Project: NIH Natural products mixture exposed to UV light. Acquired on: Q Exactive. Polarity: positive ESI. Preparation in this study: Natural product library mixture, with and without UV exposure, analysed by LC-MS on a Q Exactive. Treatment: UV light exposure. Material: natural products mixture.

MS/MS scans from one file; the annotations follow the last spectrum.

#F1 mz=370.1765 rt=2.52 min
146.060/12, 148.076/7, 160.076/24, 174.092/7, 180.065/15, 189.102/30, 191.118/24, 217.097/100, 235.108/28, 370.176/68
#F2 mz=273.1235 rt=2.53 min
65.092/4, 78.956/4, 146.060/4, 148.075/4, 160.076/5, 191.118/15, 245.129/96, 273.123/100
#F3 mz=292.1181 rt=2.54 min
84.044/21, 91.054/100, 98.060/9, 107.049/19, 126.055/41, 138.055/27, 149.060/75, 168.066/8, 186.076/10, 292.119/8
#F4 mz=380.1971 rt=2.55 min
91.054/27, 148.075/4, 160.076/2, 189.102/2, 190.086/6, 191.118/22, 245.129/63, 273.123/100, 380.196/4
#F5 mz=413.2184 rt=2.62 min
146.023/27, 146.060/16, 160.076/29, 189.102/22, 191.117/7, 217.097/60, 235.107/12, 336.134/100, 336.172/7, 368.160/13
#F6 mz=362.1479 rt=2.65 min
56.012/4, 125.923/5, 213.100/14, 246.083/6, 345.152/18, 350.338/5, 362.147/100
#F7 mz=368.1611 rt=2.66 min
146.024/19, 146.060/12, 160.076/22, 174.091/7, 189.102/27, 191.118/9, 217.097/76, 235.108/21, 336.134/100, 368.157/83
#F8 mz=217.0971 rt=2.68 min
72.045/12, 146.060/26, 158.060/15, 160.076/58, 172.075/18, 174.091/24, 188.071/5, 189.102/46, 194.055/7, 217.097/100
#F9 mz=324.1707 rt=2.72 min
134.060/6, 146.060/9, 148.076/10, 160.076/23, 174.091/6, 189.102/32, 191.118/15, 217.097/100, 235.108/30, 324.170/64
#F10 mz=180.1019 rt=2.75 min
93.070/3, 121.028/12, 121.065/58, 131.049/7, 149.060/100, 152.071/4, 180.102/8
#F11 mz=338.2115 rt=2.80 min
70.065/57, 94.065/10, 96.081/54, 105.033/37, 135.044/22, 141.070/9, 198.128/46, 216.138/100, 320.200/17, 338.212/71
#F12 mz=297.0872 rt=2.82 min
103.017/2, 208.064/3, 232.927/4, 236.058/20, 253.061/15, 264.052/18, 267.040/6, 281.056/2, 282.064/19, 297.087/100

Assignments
F1 (370.1765): Level 3: C20H23N3O4 | [M+H]+ | COc1ccc(NC(=O)N2CC3CC(C2)c2cccc(=O)n2C3)c(OC)c1 or isomer Could also be COc1ccc(OC)c(NC(=O)N2CC3CC(C2)c2cccc(=O)n2C3)c1.
Annotated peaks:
370.176: precursor
235.108: C12H15N2O3+
217.097: C12H13N2O2+
191.118: C11H15N2O+
189.102: C11H13N2O+
180.065: C9H10NO3+
174.092: C11H12NO+
160.076: C10H10NO+
148.076: C9H10NO+
146.060: C9H8NO+
F2 (273.1235): Ion formula C15H17N2O3+; adduct and structure open.
Annotated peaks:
273.123: precursor
245.129: C14H17N2O2+
191.118: C11H15N2O+
160.076: C10H10NO+
F3 (292.1181): Ion formula C15H18NO5+; adduct and structure open.
Chance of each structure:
CC(=O)NC1C(O)OC2COC(c3ccccc3)OC2C1O as [M+H-H2O]+ 30%
CC1=NC2C(O1)OC1COC(c3ccccc3)OC1C2O as [M+H]+ 15%
CC(=O)NC1COC2COC(c3ccccc3)OC2C1=O as [M+H]+ 4%
something else 51%
Annotated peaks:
292.119: precursor
186.076: C8H12NO4+
168.066: C8H10NO3+
149.060: C9H9O2+
138.055: C7H8NO2+
126.055: C6H8NO2+
107.049: C7H7O+
98.060: C5H8NO+
91.054: C7H7+
84.044: C4H6NO+
F4 (380.1971): [M+H]+ of C22H25N3O3; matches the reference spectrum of O=C(CCC(=O)N1CC2CC(C1)c1cccc(=O)n1C2)NCc1ccccc1.
Annotated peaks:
380.196: precursor
273.123: C15H17N2O3+ (*C(=O)CCC(=O)N1CC2CC(C1)c1cccc(=O)n1C2)
245.129: C14H17N2O2+ (*CCC(=O)N1CC2CC(C1)c1cccc(=O)n1C2)
191.118: C11H15N2O+ (*N1CC2CC(C1)c1cccc(=O)n1C2)
190.086: C11H12NO2+ (*C(=O)CCC(=O)NCc1ccccc1)
189.102: C11H13N2O+ (*N1CC2CC(C1)c1cccc(=O)n1C2)
160.076: C10H10NO+
148.075: C9H10NO+ (*CC(=O)NCc1ccccc1)
F5 (413.2184): Likely formula C22H25N3O4 ([M+NH4]+, ion C22H29N4O4+).
Chance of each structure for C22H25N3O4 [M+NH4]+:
CCCOC(=O)c1ccc(NC(=O)N2CC3CC(C2)c2cccc(=O)n2C3)cc1 (in silico) 7%
CCCOC(=O)c1ccccc1NC(=O)N1CC2CC(C1)c1cccc(=O)n1C2 (in silico) 6%
something else 87%
Annotated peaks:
368.160: C20H22N3O4+
336.134: C19H18N3O3+
235.107: C12H15N2O3+
217.097: C12H13N2O2+
191.117: C11H15N2O+
189.102: C11H13N2O+
160.076: C10H10NO+
146.060: C9H8NO+
F6 (362.1479): Not annotated.
F7 (368.1611): C20H21N3O4, [M+H]+: COC(=O)c1ccccc1NC(=O)N1CC2CC(C1)c1cccc(=O)n1C2 or an isomer (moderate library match). The isomer COC(=O)c1cccc(NC(=O)N2CC3CC(C2)c2cccc(=O)n2C3)c1 fits about as well.
Annotated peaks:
368.157: precursor
336.134: C19H18N3O3+
235.108: C12H15N2O3+
217.097: C12H13N2O2+
191.118: C11H15N2O+
189.102: C11H13N2O+
174.091: C11H12NO+
160.076: C10H10NO+
146.060: C9H8NO+
F8 (217.0971): Ion formula C12H13N2O2+; adduct and structure open. May be an in-source fragment. Co-elutes with F5, which gives this ion as a fragment: possibly formed in the source.
Annotated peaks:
217.097: precursor
189.102: C11H13N2O+
188.071: C11H10NO2+
174.091: C11H12NO+
172.075: C11H10NO+
160.076: C10H10NO+
158.060: C10H8NO+
146.060: C9H8NO+
72.045: C3H6NO+
F9 (324.1707): C19H21N3O2, [M+H]+: C1C2CN(C(=O)Nc3cccc(C)c3)CC1c1cccc(=O)n1C2 or an isomer (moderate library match).
Annotated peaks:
324.170: precursor
217.097: C12H13N2O2+
191.118: C11H15N2O+
189.102: C11H13N2O+
174.091: C11H12NO+
160.076: C10H10NO+
148.076: C9H10NO+
146.060: C9H8NO+
134.060: C8H8NO+
F10 (180.1019): Ion formula C10H14NO2+; adduct and structure open.
Annotated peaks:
180.102: precursor
152.071: C8H10NO2+
149.060: C9H9O2+
131.049: C9H7O+
121.065: C8H9O+
121.028: C7H5O2+
F11 (338.2115): [M+H]+ of C22H27NO2: lobeline, CN1C(CC(=O)c2ccccc2)CCCC1CC(O)c1ccccc1, or an isomer much like it. Estimated probability 0.97.
Chance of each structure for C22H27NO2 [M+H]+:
lobeline, CN1C(CC(=O)c2ccccc2)CCCC1CC(O)c1ccccc1 34%
something else 66%
Annotated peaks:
338.212: precursor
216.138: C14H18NO+
198.128: C14H16N+
141.070: C11H9+
135.044: C8H7O2+
105.033: C7H5O+
96.081: C6H10N+
94.065: C6H8N+
70.065: C4H8N+
F12 (297.0872): Likely formula C16H12N2O4 ([M+H]+, ion C16H13N2O4+).
Chance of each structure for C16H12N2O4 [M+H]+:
COc1c(OC)c2nccc3c4cc(O)ccc4n(c1=O)c23 19%
2-Hydroxy-4,5-dimethoxy-canthin-6-one, COc1c(OC)c2nc(O)cc3c4ccccc4n(c1=O)c23 9%
something else 72%
Annotated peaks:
297.087: precursor
282.064: C15H10N2O4+•
281.056: C15H9N2O4+
264.052: C15H8N2O3+•
253.061: C14H9N2O3+
236.058: C14H8N2O2+•
